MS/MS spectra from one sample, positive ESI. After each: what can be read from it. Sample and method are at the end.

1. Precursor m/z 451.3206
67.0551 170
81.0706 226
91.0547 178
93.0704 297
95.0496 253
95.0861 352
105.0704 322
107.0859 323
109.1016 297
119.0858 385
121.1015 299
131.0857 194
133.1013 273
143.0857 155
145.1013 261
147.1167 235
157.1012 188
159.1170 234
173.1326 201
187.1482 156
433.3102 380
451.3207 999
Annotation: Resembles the [M+H-H2O]+ spectrum of enoxolone (CC1(C(=O)O)CCC2(C)CCC3(C)C(=CC(=O)C4C5(C)CCC(O)C(C)(C)C5CCC43C)C2C1, m/z 453.3363); the precursor differs by -H2. That gives C30H43O3+. Treat the relationship as a lead only. CE 27.5.
Fragment ions: 67.0551 C5H7+ | 81.0706 C6H9+ | 91.0547 C7H7+ | 93.0704 C7H9+ | 95.0496 C6H7O+ | 95.0861 C7H11+ | 105.0704 C8H9+ | 107.0859 C8H11+ | 109.1016 C8H13+ | 119.0858 C9H11+ | 121.1015 C9H13+ | 131.0857 C10H11+ | 133.1013 C10H13+ | 143.0857 C11H11+ | 145.1013 C11H13+ | 147.1167 C11H15+ | 157.1012 C12H13+ | 159.1170 C12H15+ | 173.1326 C13H17+ | 187.1482 C14H19+ | 433.3102 C30H41O2+ loss of H2O | 451.3207 precursor

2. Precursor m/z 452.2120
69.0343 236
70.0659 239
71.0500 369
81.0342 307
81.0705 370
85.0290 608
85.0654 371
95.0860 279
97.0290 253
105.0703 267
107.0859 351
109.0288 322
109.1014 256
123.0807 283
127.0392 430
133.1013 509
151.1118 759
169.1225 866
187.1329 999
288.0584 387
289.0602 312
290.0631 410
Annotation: The ion is C19H34NO11+. CE 27.5.
Fragment ions: 69.0343 C4H5O+ | 71.0500 C4H7O+ | 81.0342 C5H5O+ | 81.0705 C6H9+ | 85.0290 C4H5O2+ | 85.0654 C5H9O+ | 95.0860 C7H11+ | 97.0290 C5H5O2+ | 105.0703 C8H9+ | 107.0859 C8H11+ | 109.0288 C6H5O2+ | 109.1014 C8H13+ | 123.0807 C8H11O+ | 127.0392 C6H7O3+ | 133.1013 C10H13+ | 151.1118 C10H15O+ | 169.1225 C10H17O2+ | 187.1329 C10H19O3+ | 290.0631 C11H14O9+•

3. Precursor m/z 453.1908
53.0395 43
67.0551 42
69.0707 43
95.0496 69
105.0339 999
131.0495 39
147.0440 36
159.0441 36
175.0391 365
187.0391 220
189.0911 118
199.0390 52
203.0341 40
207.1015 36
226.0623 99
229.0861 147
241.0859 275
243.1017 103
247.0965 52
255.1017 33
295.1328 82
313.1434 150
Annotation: Likely formula C26H28O7 ([M+H]+, ion C26H29O7+). CE 27.5.
Fragment ions: 53.0395 C4H5+ | 67.0551 C5H7+ | 69.0707 C5H9+ | 95.0496 C6H7O+ | 105.0339 C7H5O+ | 175.0391 C10H7O3+ | 187.0391 C11H7O3+ | 189.0911 C12H13O2+ | 199.0390 C12H7O3+ | 203.0341 C11H7O4+ | 229.0861 C14H13O3+ | 241.0859 C15H13O3+ | 243.1017 C15H15O3+ | 247.0965 C14H15O4+ | 295.1328 C19H19O3+ | 313.1434 C19H21O4+

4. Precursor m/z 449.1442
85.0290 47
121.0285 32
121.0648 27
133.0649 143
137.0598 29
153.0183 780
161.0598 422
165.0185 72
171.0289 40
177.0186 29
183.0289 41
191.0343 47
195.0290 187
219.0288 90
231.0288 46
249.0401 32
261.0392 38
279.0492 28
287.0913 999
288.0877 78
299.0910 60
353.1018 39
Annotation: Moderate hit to Isosakuranin, COc1ccc(C2CC(=O)c3c(O)cc(OC4OC(CO)C(O)C(O)C4O)cc3O2)cc1; C22H24O10 as [M+H]+. The formula is firmer than the structure. Belongs to Flavonoids. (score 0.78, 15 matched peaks). CE 27.5.
Fragment ions: 121.0648 C8H9O+ | 133.0649 C9H9O+ | 137.0598 C8H9O2+ | 153.0183 C7H5O4+ | 161.0598 C10H9O2+ | 171.0289 C7H7O5+ | 287.0913 C16H15O5+

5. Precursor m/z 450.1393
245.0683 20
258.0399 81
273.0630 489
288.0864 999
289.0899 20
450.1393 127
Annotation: The ion is C21H24NO10+. CE 27.5.
Fragment ions: 258.0399 C13H8NO5+ | 273.0630 C14H11NO5+• | 288.0864 C15H14NO5+ | 450.1393 precursor

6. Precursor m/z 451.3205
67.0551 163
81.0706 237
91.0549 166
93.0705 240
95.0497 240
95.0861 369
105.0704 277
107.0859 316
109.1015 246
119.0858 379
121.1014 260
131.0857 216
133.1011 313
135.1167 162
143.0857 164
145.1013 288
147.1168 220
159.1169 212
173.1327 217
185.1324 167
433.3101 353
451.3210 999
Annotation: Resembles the [M+H-H2O]+ spectrum of enoxolone (CC1(C(=O)O)CCC2(C)CCC3(C)C(=CC(=O)C4C5(C)CCC(O)C(C)(C)C5CCC43C)C2C1, m/z 453.3363); the precursor differs by -H2. Ion formula C30H43O3+. The scaffold is a hypothesis. CE 27.5.
Fragment ions: 67.0551 C5H7+ | 81.0706 C6H9+ | 91.0549 C7H7+ | 93.0705 C7H9+ | 95.0497 C6H7O+ | 95.0861 C7H11+ | 105.0704 C8H9+ | 107.0859 C8H11+ | 109.1015 C8H13+ | 119.0858 C9H11+ | 121.1014 C9H13+ | 131.0857 C10H11+ | 133.1011 C10H13+ | 135.1167 C10H15+ | 143.0857 C11H11+ | 145.1013 C11H13+ | 147.1168 C11H15+ | 159.1169 C12H15+ | 173.1327 C13H17+ | 185.1324 C14H17+ | 433.3101 C30H41O2+ loss of H2O | 451.3210 precursor

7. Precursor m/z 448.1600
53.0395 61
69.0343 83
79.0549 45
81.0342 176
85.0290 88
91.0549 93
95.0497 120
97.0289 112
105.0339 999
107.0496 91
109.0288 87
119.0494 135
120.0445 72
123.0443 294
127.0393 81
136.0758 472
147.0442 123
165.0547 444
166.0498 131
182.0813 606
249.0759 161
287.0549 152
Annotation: Likely formula C22H25NO9 ([M+H]+, ion C22H26NO9+). CE 27.5.
Fragment ions: 53.0395 C4H5+ | 69.0343 C4H5O+ | 79.0549 C6H7+ | 81.0342 C5H5O+ | 85.0290 C4H5O2+ | 91.0549 C7H7+ | 95.0497 C6H7O+ | 97.0289 C5H5O2+ | 105.0339 C7H5O+ | 107.0496 C7H7O+ | 109.0288 C6H5O2+ | 119.0494 C8H7O+ | 120.0445 C7H6NO+ | 123.0443 C7H7O2+ | 127.0393 C6H7O3+ | 136.0758 C8H10NO+ | 147.0442 C9H7O2+ | 165.0547 C9H9O3+ | 166.0498 C8H8NO3+ | 182.0813 C9H12NO3+ | 249.0759 C13H13O5+ | 287.0549 C15H11O6+

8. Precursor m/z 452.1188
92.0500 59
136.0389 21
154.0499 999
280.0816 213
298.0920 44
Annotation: The ion is C20H22NO11+. CE 27.5.
Fragment ions: 92.0500 C6H6N+ | 154.0499 C7H8NO3+ | 280.0816 C13H14NO6+ | 298.0920 C13H16NO7+

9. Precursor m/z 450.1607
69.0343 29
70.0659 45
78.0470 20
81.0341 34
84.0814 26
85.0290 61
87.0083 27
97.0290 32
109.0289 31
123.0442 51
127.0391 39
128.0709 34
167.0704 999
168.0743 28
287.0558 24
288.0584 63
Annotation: Likely formula C18H24O12 ([M+NH4]+, ion C18H28NO12+). CE 27.5.
Fragment ions: 85.0290 C4H5O2+ | 123.0442 C7H7O2+ | 167.0704 C9H11O3+

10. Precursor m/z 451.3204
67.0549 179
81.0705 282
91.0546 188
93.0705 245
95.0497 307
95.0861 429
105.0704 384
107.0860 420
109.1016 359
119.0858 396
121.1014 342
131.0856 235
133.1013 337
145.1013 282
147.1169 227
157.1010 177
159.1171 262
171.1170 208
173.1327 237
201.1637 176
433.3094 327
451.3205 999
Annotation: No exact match. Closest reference: a known compound, CC1(C(=O)O)CCC2(C)CCC3(C)C(=C2C1)CC(=O)C1C2(C)CCC(=O)C(C)(C)C2CCC13C ([M+H]+ 469.3312), shifted by -18.0106 (-H2O). That gives C30H43O3+. Most simply water lost: an anhydro form, or an in-source dehydration ion of the same compound, position undetermined. Treat the relationship as a lead only. CE 27.5.
Fragment ions: 67.0549 C5H7+ | 81.0705 C6H9+ | 91.0546 C7H7+ | 93.0705 C7H9+ | 95.0861 C7H11+ | 105.0704 C8H9+ | 107.0860 C8H11+ | 109.1016 C8H13+ | 119.0858 C9H11+ | 121.1014 C9H13+ | 131.0856 C10H11+ | 133.1013 C10H13+ | 145.1013 C11H13+ | 147.1169 C11H15+ | 157.1010 C12H13+ | 159.1171 C12H15+ | 171.1170 C13H15+ | 173.1327 C13H17+ | 451.3205 precursor

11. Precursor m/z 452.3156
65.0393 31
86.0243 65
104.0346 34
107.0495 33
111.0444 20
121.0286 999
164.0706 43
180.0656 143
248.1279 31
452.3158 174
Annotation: The ion is C29H42NO3+. CE 27.5.
Fragment ions: 86.0243 C3H4NO2+ | 121.0286 C7H5O2+ | 164.0706 C9H10NO2+ | 180.0656 C9H10NO3+ | 452.3158 precursor

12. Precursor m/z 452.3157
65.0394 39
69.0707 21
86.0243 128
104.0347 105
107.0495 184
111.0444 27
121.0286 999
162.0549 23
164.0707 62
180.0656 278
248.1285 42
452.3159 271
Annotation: The ion is C29H42NO3+. CE 27.5.
Fragment ions: 86.0243 C3H4NO2+ | 104.0347 C3H6NO3+ | 107.0495 C7H7O+ | 121.0286 C7H5O2+ | 164.0707 C9H10NO2+ | 180.0656 C9H10NO3+ | 248.1285 C14H18NO3+ | 452.3159 precursor

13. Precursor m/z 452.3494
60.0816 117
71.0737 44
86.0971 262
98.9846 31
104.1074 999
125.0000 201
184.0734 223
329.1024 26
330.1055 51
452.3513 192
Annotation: Likely formula C23H50NO5P ([M+H]+, ion C23H51NO5P+). CE 27.5.
Fragment ions: 60.0816 C3H10N+ | 86.0971 C5H12N+ | 104.1074 C5H14NO+ | 125.0000 C2H6O4P+ | 184.0734 C5H15NO4P+ | 452.3513 precursor

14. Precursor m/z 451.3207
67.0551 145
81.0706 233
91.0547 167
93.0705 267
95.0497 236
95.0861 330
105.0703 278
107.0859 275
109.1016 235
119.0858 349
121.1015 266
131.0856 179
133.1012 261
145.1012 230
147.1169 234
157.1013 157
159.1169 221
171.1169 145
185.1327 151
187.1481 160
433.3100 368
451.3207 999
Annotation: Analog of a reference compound (CC1(C(=O)O)CCC2(C)CCC3(C)C(=C2C1)CC(=O)C1C2(C)CCC(=O)C(C)(C)C2CCC13C); mass difference -18.0106, -H2O. That gives C30H43O3+. The link is tentative. CE 27.5.
Fragment ions: 67.0551 C5H7+ | 81.0706 C6H9+ | 91.0547 C7H7+ | 93.0705 C7H9+ | 95.0861 C7H11+ | 105.0703 C8H9+ | 107.0859 C8H11+ | 109.1016 C8H13+ | 119.0858 C9H11+ | 121.1015 C9H13+ | 131.0856 C10H11+ | 133.1012 C10H13+ | 145.1012 C11H13+ | 147.1169 C11H15+ | 157.1013 C12H13+ | 159.1169 C12H15+ | 171.1169 C13H15+ | 187.1481 C14H19+ | 433.3100 C30H41O2+ loss of H2O | 451.3207 precursor

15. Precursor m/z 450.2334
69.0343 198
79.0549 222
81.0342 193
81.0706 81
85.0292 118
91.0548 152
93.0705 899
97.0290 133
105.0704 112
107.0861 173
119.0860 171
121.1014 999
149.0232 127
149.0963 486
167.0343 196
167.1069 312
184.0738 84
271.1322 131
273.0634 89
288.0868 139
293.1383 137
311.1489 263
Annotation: Likely formula C20H32O10 ([M+NH4]+, ion C20H36NO10+). CE 27.5.
Fragment ions: 69.0343 C4H5O+ | 79.0549 C6H7+ | 81.0342 C5H5O+ | 81.0706 C6H9+ | 85.0292 C4H5O2+ | 91.0548 C7H7+ | 93.0705 C7H9+ | 97.0290 C5H5O2+ | 105.0704 C8H9+ | 107.0861 C8H11+ | 119.0860 C9H11+ | 121.1014 C9H13+ | 149.0232 C8H5O3+ | 149.0963 C10H13O+ | 167.0343 C8H7O4+ | 167.1069 C10H15O2+
Ranked candidates for C20H32O10 [M+NH4]+: 11% C=CC(C)(O)CCC=C(C)C(=O)OCC1OC(OC(C)(C)C(=O)O)C(O)C(O)C1O | 89% something else

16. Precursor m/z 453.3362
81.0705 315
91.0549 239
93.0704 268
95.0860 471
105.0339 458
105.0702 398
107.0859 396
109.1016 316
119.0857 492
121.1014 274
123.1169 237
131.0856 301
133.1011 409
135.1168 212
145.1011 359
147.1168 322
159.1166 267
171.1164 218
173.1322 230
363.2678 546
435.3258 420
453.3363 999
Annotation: The ion is C30H45O3+. Likely class: Prenol lipids. CE 27.5.
Fragment ions: 81.0705 C6H9+ | 91.0549 C7H7+ | 93.0704 C7H9+ | 95.0860 C7H11+ | 105.0339 C7H5O+ | 105.0702 C8H9+ | 107.0859 C8H11+ | 109.1016 C8H13+ | 119.0857 C9H11+ | 121.1014 C9H13+ | 123.1169 C9H15+ | 131.0856 C10H11+ | 133.1011 C10H13+ | 135.1168 C10H15+ | 145.1011 C11H13+ | 147.1168 C11H15+ | 159.1166 C12H15+ | 171.1164 C13H15+ | 173.1322 C13H17+ | 363.2678 C26H35O+ loss of C4H10O2 | 435.3258 C30H43O2+ loss of H2O | 453.3363 precursor

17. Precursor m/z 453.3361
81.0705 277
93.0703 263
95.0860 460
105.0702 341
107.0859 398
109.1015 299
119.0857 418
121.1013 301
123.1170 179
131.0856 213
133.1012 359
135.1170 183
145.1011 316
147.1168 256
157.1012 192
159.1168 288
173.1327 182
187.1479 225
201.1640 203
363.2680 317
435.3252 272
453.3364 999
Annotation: The ion is C30H45O3+. CE 27.5.
Fragment ions: 81.0705 C6H9+ | 93.0703 C7H9+ | 95.0860 C7H11+ | 105.0702 C8H9+ | 107.0859 C8H11+ | 109.1015 C8H13+ | 119.0857 C9H11+ | 121.1013 C9H13+ | 123.1170 C9H15+ | 131.0856 C10H11+ | 133.1012 C10H13+ | 135.1170 C10H15+ | 145.1011 C11H13+ | 147.1168 C11H15+ | 157.1012 C12H13+ | 159.1168 C12H15+ | 173.1327 C13H17+ | 187.1479 C14H19+ | 201.1640 C15H21+ | 363.2680 C26H35O+ loss of C4H10O2 | 435.3252 C30H43O2+ loss of H2O | 453.3364 precursor

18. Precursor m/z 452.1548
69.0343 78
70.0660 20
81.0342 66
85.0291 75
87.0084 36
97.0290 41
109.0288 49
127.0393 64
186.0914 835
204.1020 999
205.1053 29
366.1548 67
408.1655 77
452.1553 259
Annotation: Ion formula probably C21H26NO10+. CE 27.5.
Fragment ions: 69.0343 C4H5O+ | 81.0342 C5H5O+ | 85.0291 C4H5O2+ | 97.0290 C5H5O2+ | 109.0288 C6H5O2+ | 127.0393 C6H7O3+ | 186.0914 C12H12NO+ | 204.1020 C12H14NO2+ | 366.1548 C18H24NO7+ loss of C3H2O3 | 408.1655 C20H26NO8+ loss of CO2 | 452.1553 precursor

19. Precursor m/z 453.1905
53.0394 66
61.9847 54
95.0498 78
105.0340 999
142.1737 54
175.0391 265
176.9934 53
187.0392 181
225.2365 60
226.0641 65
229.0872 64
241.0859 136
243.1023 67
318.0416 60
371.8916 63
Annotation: Likely formula C26H28O7 ([M+H]+, ion C26H29O7+). CE 27.5.
Fragment ions: 53.0394 C4H5+ | 95.0498 C6H7O+ | 105.0340 C7H5O+ | 175.0391 C10H7O3+ | 187.0392 C11H7O3+ | 229.0872 C14H13O3+ | 241.0859 C15H13O3+ | 243.1023 C15H15O3+

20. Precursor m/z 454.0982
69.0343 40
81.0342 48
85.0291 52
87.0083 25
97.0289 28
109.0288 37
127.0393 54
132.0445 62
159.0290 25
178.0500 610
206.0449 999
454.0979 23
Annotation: The ion is C19H20NO12+. CE 27.5.
Fragment ions: 69.0343 C4H5O+ | 81.0342 C5H5O+ | 85.0291 C4H5O2+ | 127.0393 C6H7O3+ | 132.0445 C8H6NO+ | 178.0500 C9H8NO3+ | 206.0449 C10H8NO4+ | 454.0979 precursor

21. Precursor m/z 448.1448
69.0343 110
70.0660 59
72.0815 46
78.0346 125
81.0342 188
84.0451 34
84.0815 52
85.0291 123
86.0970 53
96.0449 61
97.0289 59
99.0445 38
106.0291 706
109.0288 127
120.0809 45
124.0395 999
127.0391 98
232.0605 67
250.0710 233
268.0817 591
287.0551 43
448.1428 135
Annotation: The ion is C18H26NO12+. CE 27.5.
Fragment ions: 69.0343 C4H5O+ | 70.0660 C4H8N+ | 72.0815 C4H10N+ | 78.0346 C5H4N+ | 81.0342 C5H5O+ | 84.0815 C5H10N+ | 85.0291 C4H5O2+ | 86.0970 C5H12N+ | 96.0449 C5H6NO+ | 97.0289 C5H5O2+ | 106.0291 C6H4NO+ | 109.0288 C6H5O2+ | 120.0809 C8H10N+ | 124.0395 C6H6NO2+ | 127.0391 C6H7O3+ | 232.0605 C12H10NO4+ | 250.0710 C12H12NO5+ | 268.0817 C12H14NO6+ | 287.0551 C15H11O6+ | 448.1428 precursor

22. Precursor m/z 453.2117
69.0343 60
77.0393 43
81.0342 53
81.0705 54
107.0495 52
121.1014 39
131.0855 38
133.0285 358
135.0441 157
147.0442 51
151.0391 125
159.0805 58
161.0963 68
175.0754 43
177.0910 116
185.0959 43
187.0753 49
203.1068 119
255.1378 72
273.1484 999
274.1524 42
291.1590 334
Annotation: Likely formula C23H32O9 ([M+H]+, ion C23H33O9+). CE 27.5.
Fragment ions: 69.0343 C4H5O+ | 77.0393 C6H5+ | 81.0342 C5H5O+ | 81.0705 C6H9+ | 107.0495 C7H7O+ | 133.0285 C8H5O2+ | 135.0441 C8H7O2+ | 147.0442 C9H7O2+ | 151.0391 C8H7O3+ | 159.0805 C11H11O+ | 161.0963 C11H13O+ | 175.0754 C11H11O2+ | 177.0910 C11H13O2+ | 185.0959 C13H13O+ | 187.0753 C12H11O2+ | 203.1068 C13H15O2+ | 255.1378 C17H19O2+ | 273.1484 C17H21O3+ | 291.1590 C17H23O4+

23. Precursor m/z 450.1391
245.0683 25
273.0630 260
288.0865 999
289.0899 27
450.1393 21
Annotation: Likely formula C21H23NO10 ([M+H]+, ion C21H24NO10+). CE 27.5.
Fragment ions: 273.0630 C14H11NO5+• | 288.0865 C15H14NO5+ | 450.1393 precursor

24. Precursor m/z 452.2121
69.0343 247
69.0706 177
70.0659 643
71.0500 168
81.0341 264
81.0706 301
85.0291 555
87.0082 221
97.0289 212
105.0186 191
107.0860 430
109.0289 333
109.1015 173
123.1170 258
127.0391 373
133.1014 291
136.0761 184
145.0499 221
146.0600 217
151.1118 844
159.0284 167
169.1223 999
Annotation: The ion is C19H34NO11+. CE 27.5.
Fragment ions: 69.0343 C4H5O+ | 69.0706 C5H9+ | 71.0500 C4H7O+ | 81.0341 C5H5O+ | 81.0706 C6H9+ | 85.0291 C4H5O2+ | 87.0082 C3H3O3+ | 97.0289 C5H5O2+ | 105.0186 C3H5O4+ | 107.0860 C8H11+ | 109.0289 C6H5O2+ | 109.1015 C8H13+ | 123.1170 C9H15+ | 127.0391 C6H7O3+ | 133.1014 C10H13+ | 145.0499 C6H9O4+ | 151.1118 C10H15O+ | 159.0284 C6H7O5+ | 169.1223 C10H17O2+

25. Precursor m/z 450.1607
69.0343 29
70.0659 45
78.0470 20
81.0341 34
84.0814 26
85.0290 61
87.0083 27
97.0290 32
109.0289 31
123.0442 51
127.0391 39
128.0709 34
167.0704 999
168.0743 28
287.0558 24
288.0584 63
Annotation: Likely formula C18H24O12 ([M+NH4]+, ion C18H28NO12+). CE 27.5.
Fragment ions: 85.0290 C4H5O2+ | 123.0442 C7H7O2+ | 167.0704 C9H11O3+

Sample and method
Species named by the depositors: Citrus trifoliata
Mass spectrometer: Q Exactive
Study: Reference metabolome of Citrus trifoliata, several tissues, redundant spectra removed
